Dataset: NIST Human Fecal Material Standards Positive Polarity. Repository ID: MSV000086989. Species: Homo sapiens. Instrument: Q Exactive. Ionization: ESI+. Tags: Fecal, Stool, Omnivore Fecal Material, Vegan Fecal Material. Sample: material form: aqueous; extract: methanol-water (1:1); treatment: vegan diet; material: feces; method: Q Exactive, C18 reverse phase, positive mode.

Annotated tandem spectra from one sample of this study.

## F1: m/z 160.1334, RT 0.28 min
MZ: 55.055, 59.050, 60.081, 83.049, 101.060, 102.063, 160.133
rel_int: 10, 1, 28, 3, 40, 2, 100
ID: Composition C8H18NO2+; not identified further. Estimated probability 1.00.
Peak formulas, by exact mass: 160.133: C8H18NO2+ (precursor) | 101.060: C5H9O2+ (C3H9N lost) | 83.049: C5H7O+ (C3H11NO lost) | 60.081: C3H10N+ | 55.055: C4H7+

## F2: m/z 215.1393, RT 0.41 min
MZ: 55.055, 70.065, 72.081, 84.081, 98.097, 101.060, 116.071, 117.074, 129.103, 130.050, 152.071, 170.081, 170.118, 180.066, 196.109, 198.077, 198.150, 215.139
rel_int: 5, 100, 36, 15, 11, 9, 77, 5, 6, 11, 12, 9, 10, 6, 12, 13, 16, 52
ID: Ion C10H19N2O3+, likely [M+H]+ of C10H18N2O3; structure open. Estimated probability 0.97.
Peak formulas, by exact mass: 215.139: C10H19N2O3+ (precursor) | 170.118: C9H16NO2+ (CH3NO lost) | 170.081: C8H12NO3+ (C2H7N lost) | 152.071: C8H10NO2+ (C2H9NO lost) | 130.050: C5H8NO3+ (C5H11N lost) | 129.103: C6H13N2O+ (C4H6O2 lost) | 116.071: C5H10NO2+ (C5H9NO lost) | 101.060: C5H9O2+ | 98.097: C6H12N+ | 84.081: C5H10N+ | 72.081: C4H10N+ | 70.065: C4H8N+ | 55.055: C4H7+

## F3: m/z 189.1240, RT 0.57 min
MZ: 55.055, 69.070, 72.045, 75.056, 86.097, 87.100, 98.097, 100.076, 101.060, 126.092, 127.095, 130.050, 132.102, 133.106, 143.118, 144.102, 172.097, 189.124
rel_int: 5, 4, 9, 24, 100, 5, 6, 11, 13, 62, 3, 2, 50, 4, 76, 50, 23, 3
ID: Ion C8H17N2O3+, likely [M+H]+ of C8H16N2O3; structure open. Estimated probability 0.97.
Peak formulas, by exact mass: 189.124: C8H17N2O3+ (precursor) | 172.097: C8H14NO3+ (NH3 lost) | 144.102: C7H14NO2+ (CH3NO lost) | 143.118: C7H15N2O+ (CH2O2 lost) | 132.102: C6H14NO2+ (C2H3NO lost) | 126.092: C7H12NO+ (CH5NO2 lost) | 101.060: C5H9O2+ (C3H8N2O lost) | 100.076: C5H10NO+ (C3H7NO2 lost) | 98.097: C6H12N+ (C2H5NO3 lost) | 86.097: C5H12N+ | 75.056: C2H7N2O+ | 72.045: C3H6NO+ | 69.070: C5H9+ | 55.055: C4H7+
Ranked candidates for C8H16N2O3 [M+H]+: Gly-Ile, CCC(C)C(NC(=O)CN)C(=O)O 21% | Gly-Leu, CC(C)CC(NC(=O)CN)C(=O)O 4% | something else 75%

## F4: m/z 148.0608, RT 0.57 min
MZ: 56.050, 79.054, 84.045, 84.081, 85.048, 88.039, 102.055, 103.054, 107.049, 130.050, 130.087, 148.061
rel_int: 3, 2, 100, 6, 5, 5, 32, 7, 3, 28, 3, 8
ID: glutamic acid, C5H9NO4, [M+H]+, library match (level 2). SMILES NC(CCC(=O)O)C(=O)O.
Peak formulas, by exact mass: 148.061: C5H10NO4+ (precursor) | 130.050: C5H8NO3+ (H2O lost) | 102.055: C4H8NO2+ (CH2O2 lost) | 84.045: C4H6NO+ (CH2O2 + H2O lost) | 56.050: C3H6N+ (C2H4O4 lost)

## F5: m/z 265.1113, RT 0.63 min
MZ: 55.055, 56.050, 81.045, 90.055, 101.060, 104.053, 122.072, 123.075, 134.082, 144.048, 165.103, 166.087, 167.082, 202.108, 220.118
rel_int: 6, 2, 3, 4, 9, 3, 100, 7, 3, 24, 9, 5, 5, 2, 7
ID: Composition C12H17N4OS+; not identified further. Estimated probability 1.00.
Peak formulas, by exact mass: 165.103: C9H13N2O+ | 144.048: C6H10NOS+ | 122.072: C6H8N3+ | 55.055: C4H7+

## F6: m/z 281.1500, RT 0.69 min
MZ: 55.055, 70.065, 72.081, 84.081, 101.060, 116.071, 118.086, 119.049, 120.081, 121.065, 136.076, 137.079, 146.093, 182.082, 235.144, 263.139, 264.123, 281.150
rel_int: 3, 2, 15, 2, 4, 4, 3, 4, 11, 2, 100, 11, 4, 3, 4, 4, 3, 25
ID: Level 3: C14H20N2O4 | [M+H]+ | Tyrosyl-Valine or isomer | CC(C)C(NC(=O)C(N)Cc1ccc(O)cc1)C(=O)O.
Peak formulas, by exact mass: 281.150: C14H21N2O4+ (precursor) | 264.123: C14H18NO4+ (NH3 lost) | 235.144: C13H19N2O2+ (CH2O2 lost) | 182.082: C9H12NO3+ (C5H9NO lost) | 136.076: C8H10NO+ | 121.065: C8H9O+ | 119.049: C8H7O+ | 118.086: C5H12NO2+ | 116.071: C5H10NO2+ | 72.081: C4H10N+ | 70.065: C4H8N+

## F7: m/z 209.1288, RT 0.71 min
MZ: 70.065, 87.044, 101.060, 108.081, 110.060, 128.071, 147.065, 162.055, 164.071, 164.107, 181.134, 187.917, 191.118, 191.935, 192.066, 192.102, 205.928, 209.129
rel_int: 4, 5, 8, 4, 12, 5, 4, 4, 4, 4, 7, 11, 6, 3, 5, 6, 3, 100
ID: Composition C11H17N2O2+; not identified further. Estimated probability 0.97.
Peak formulas, by exact mass: 209.129: C11H17N2O2+ (precursor) | 192.102: C11H14NO2+ (NH3 lost) | 191.118: C11H15N2O+ (H2O lost) | 181.134: C10H17N2O+ (CO lost) | 164.107: C10H14NO+ (CH3NO lost) | 164.071: C9H10NO2+ (C2H7N lost) | 128.071: C6H10NO2+ (C5H7N lost) | 110.060: C6H8NO+ (C5H9NO lost) | 108.081: C7H10N+ | 101.060: C5H9O2+ | 87.044: C4H7O2+ | 70.065: C4H8N+

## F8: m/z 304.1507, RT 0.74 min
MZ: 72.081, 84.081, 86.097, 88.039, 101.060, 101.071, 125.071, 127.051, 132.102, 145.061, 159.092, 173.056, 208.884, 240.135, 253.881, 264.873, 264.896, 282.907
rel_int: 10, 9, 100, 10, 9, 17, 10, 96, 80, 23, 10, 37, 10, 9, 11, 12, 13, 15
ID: Ion C12H22N3O6+, likely [M+H]+ of C12H21N3O6; structure open. Estimated probability 0.93.
Peak formulas, by exact mass: 240.135: C11H18N3O3+ (CH2O2 + H2O lost) | 173.056: C6H9N2O4+ | 159.092: C10H11N2+ | 145.061: C5H9N2O3+ | 132.102: C6H14NO2+ | 127.051: C5H7N2O2+ | 125.071: C6H9N2O+ | 101.071: C4H9N2O+ | 101.060: C5H9O2+ | 88.039: C3H6NO2+ | 86.097: C5H12N+ | 84.081: C5H10N+ | 72.081: C4H10N+
Ranked candidates for C12H21N3O6 [M+H]+: Gly-Asp-Leu, CC(C)CC(NC(=O)C(CC(=O)O)NC(=O)CN)C(=O)O 11% | Gly-Asp-Ile, CCC(C)C(NC(=O)C(CC(=O)O)NC(=O)CN)C(=O)O 11% | something else 78%

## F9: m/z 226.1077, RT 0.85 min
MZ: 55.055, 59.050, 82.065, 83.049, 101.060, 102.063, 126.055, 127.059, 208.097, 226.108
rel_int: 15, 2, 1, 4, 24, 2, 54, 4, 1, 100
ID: Tentative composition C11H16NO4+. Estimated probability 0.63.
Peak formulas, by exact mass: 226.108: C11H16NO4+ (precursor) | 126.055: C6H8NO2+ | 101.060: C5H9O2+ | 83.049: C5H7O+ | 55.055: C4H7+
Ranked candidates for C11H15NO4 [M+H]+: 5-(3-hydroxy-2-methyl-4-oxo-1-pyridinyl)pentanoic acid, Cc1c(O)c(=O)ccn1CCCCC(=O)O 35% | something else 65%

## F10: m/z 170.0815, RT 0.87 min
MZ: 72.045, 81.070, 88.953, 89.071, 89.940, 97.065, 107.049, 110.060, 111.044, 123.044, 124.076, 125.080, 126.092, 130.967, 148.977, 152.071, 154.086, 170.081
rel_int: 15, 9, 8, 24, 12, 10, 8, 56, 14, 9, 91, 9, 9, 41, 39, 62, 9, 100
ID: Composition C8H12NO3+; not identified further. Estimated probability 0.99.
Peak formulas, by exact mass: 170.081: C8H12NO3+ (precursor) | 152.071: C8H10NO2+ (H2O lost) | 126.092: C7H12NO+ (CO2 lost) | 124.076: C7H10NO+ (CH2O2 lost) | 123.044: C7H7O2+ (CH5NO lost) | 111.044: C6H7O2+ (C2H5NO lost) | 110.060: C6H8NO+ (C2H4O2 lost) | 107.049: C7H7O+ (CH5NO2 lost) | 97.065: C6H9O+ (C2H3NO2 lost) | 81.070: C6H9+ (C2H3NO3 lost) | 72.045: C3H6NO+ (C5H6O2 lost)

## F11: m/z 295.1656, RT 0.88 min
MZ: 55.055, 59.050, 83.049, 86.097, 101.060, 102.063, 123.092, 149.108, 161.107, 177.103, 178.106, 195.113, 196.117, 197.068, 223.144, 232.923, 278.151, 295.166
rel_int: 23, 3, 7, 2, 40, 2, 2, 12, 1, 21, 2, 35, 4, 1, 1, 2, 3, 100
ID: Composition C15H23N2O4+; not identified further. Estimated probability 0.95.
Peak formulas, by exact mass: 295.166: C15H23N2O4+ (precursor) | 195.113: C10H15N2O2+ | 177.103: C10H13N2O+ | 149.108: C9H13N2+ | 123.092: C7H11N2+ | 101.060: C5H9O2+ | 83.049: C5H7O+ | 59.050: C3H7O+ | 55.055: C4H7+

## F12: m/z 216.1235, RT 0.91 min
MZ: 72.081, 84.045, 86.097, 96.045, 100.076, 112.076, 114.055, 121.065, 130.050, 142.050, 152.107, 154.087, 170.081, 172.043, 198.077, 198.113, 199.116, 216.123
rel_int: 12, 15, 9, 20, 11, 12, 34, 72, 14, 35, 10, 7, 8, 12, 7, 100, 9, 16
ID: Ion C10H18NO4+, likely [M+H]+ of C10H17NO4; structure open. Estimated probability 0.96.
Peak formulas, by exact mass: 216.123: C10H18NO4+ (precursor) | 198.113: C10H16NO3+ (H2O lost) | 170.081: C8H12NO3+ (C2H6O lost) | 154.087: C8H12NO2+ (C2H6O2 lost) | 152.107: C9H14NO+ (CH2O2 + H2O lost) | 142.050: C6H8NO3+ (C4H10O lost) | 130.050: C5H8NO3+ (C5H10O lost) | 121.065: C8H9O+ (C2H9NO3 lost) | 114.055: C5H8NO2+ | 112.076: C6H10NO+ | 100.076: C5H10NO+ | 96.045: C5H6NO+ | 86.097: C5H12N+ | 84.045: C4H6NO+ | 72.081: C4H10N+
Ranked candidates for C10H17NO4 [M+H]+: CC(C)(O)CCN1C(=O)CCC1C(=O)O 42% | something else 58%
